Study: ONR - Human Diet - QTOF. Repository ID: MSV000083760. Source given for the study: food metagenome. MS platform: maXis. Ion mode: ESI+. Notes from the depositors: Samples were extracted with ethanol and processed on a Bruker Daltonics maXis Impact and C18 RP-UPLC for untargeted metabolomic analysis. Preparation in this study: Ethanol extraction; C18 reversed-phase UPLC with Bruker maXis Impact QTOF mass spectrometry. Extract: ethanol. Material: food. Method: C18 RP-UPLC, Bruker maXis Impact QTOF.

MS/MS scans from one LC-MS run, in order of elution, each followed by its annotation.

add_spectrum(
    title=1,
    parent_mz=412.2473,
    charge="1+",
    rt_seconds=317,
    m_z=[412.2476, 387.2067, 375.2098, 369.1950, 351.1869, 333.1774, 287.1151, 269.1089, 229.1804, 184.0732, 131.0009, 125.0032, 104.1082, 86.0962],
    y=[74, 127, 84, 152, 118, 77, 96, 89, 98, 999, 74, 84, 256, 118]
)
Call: LPC 10:0, C18H38NO7P, [M+H]+; lysophosphatidylcholine by its class-specific fragments.
Fragment ions: 412.2476 C18H39NO7P+ precursor; 229.1804 C13H25O3+; 184.0732 C5H15NO4P+; 86.0962 C5H12N+

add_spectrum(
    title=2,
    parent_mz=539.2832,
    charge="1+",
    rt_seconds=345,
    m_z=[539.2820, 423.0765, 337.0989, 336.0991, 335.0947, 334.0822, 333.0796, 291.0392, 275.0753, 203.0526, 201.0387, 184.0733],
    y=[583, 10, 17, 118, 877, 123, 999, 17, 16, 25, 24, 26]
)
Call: Ion C26H44NaO10+, likely [M+Na]+ of C26H44O10; structure open. Likely class: Prenol lipids. (p = 0.99).
Fragment ions: 539.2820 C26H44NaO10+ precursor; 335.0947 C11H20NaO10+; 333.0796 C11H18NaO10+
Ranked candidates for C26H44O10 [M+Na]+: CC1CCC(C(C)(C)OC2OC(COC3OCC(O)C(O)C3O)C(O)C(O)C2O)CC2=C1CCC2C 18%; C=CC(C)(CCC=C(C)CCC=C(C)C)OC1OC(COC2OCC(O)C(O)C2O)C(O)C(O)C1O (in silico) 17%; something else 65%

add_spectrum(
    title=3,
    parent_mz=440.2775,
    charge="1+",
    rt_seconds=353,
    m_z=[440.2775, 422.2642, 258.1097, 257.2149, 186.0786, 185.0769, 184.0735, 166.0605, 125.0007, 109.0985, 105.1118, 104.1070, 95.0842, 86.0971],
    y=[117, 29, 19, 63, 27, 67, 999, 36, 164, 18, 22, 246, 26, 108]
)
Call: Lipid: LPC 12:0 (C20H42NO7P, [M+H]+).
Fragment ions: 440.2775 C20H43NO7P+ precursor; 184.0735 C5H15NO4P+; 125.0007 C2H6O4P+; 104.1070 C5H14NO+; 86.0971 C5H12N+

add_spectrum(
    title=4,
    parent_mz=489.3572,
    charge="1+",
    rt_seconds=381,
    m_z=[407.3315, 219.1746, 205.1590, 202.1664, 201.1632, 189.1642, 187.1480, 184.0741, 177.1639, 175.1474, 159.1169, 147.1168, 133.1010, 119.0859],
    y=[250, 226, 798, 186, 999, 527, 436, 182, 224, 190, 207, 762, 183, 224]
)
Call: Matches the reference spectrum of euscaphic acid. Formula C30H48O5, ion [M+H]+, structure CC1CCC2(C(=O)O)CCC3(C)C(=CCC4C5(C)CC(O)C(O)C(C)(C)C5CCC43C)C2C1(C)O. Compound class: Lipids and lipid-like molecules > Prenol lipids.
Fragment ions: 407.3315 C29H43O+ (CH6O4 lost); 219.1746 C15H23O+; 205.1590 C14H21O+; 201.1632 C15H21+; 189.1642 C14H21+; 187.1480 C14H19+; 177.1639 C13H21+; 175.1474 C13H19+; 159.1169 C12H15+; 147.1168 C11H15+; 133.1010 C10H13+; 119.0859 C9H11+

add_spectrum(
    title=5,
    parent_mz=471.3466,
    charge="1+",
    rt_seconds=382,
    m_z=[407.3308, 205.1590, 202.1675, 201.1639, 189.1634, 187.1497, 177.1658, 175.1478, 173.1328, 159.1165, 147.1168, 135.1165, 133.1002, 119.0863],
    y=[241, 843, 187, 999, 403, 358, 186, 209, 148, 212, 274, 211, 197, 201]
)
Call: Ion formula C30H47O4+; adduct and structure open. Likely class: Prenol lipids. (p = 1.00).
Fragment ions: 407.3308 C29H43O+ (CH2O2 + H2O lost); 205.1590 C14H21O+; 201.1639 C15H21+; 189.1634 C14H21+; 175.1478 C13H19+; 173.1328 C13H17+; 159.1165 C12H15+; 147.1168 C11H15+; 135.1165 C10H15+; 119.0863 C9H11+

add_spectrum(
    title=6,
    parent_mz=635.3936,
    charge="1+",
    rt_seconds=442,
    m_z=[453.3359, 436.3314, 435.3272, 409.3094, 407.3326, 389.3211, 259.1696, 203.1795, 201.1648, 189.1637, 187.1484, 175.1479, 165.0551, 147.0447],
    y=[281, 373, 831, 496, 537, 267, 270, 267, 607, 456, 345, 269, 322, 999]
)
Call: Ion C39H55O7+, likely [M+H]+ of C39H54O7; structure open. (p = 0.96).
Fragment ions: 453.3359 C30H45O3+; 435.3272 C30H43O2+; 409.3094 C28H41O2+; 407.3326 C29H43O+; 389.3211 C29H41+; 259.1696 C17H23O2+; 203.1795 C15H23+; 201.1648 C15H21+; 189.1637 C14H21+; 187.1484 C14H19+; 175.1479 C13H19+; 165.0551 C9H9O3+; 147.0447 C9H7O2+

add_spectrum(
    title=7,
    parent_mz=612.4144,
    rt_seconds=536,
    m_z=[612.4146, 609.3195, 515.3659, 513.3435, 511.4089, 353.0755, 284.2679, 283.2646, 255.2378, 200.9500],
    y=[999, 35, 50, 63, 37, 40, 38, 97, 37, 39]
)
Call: No annotation.

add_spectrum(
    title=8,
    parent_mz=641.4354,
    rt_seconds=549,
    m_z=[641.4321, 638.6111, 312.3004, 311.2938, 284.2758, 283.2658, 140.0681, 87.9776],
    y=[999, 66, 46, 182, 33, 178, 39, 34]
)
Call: Unknown.

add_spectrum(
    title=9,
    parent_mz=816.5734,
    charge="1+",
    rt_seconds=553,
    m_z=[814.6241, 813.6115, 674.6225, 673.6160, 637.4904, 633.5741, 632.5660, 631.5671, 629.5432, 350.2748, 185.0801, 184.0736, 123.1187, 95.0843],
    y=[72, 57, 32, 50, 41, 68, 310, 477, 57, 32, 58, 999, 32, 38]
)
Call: [M+H]+ of PS 38:2, C44H82NO10P (rule-based lipid annotation).
Fragment ions: 631.5671 C41H75O4+

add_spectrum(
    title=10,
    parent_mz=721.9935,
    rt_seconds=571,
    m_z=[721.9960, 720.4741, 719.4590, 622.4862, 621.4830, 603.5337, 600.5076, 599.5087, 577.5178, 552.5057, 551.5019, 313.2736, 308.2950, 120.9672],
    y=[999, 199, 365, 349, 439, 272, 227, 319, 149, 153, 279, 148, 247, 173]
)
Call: No annotation.

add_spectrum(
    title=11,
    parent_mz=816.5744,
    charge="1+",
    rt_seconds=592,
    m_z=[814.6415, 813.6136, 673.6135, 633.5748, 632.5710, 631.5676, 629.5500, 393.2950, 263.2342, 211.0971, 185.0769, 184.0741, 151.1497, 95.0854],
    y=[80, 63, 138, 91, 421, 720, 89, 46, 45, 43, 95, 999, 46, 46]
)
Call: PS 38:2, C44H82NO10P, [M+H]+; phosphatidylserine by its class-specific fragments.
Fragment ions: 631.5676 C41H75O4+; 629.5500 C41H73O4+; 211.0971 C11H15O4+; 95.0854 C7H11+
